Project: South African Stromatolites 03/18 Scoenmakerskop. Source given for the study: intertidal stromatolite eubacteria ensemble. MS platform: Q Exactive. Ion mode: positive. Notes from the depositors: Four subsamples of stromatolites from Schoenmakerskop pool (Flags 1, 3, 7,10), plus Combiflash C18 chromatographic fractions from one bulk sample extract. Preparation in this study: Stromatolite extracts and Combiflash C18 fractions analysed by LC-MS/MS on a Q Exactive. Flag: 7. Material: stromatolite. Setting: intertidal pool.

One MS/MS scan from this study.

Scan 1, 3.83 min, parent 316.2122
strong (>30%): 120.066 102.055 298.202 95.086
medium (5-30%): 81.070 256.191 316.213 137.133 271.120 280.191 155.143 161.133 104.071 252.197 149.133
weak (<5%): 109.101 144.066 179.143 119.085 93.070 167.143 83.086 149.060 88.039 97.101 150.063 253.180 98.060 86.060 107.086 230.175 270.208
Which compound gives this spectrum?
Level 3: related to FA 13:1 amide of threonine, with +O -CH2 (+1.9793 Da). Ion C16H30NO5+, neutral C16H29NO5. Treat the relationship as a lead only.
Assigned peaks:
  81.070 C6H9+
  83.086 C6H11+
  93.070 C7H9+
  95.086 C7H11+
  97.101 C7H13+
  102.055 C4H8NO2+
  107.086 C8H11+
  109.101 C8H13+
  120.066 C4H10NO3+
  179.143 C12H19O+
  252.197 C15H26NO2+ (loss of CH2O2 + H2O)
  298.202 C16H28NO4+ (loss of H2O)
  316.213 C16H30NO5+ precursor
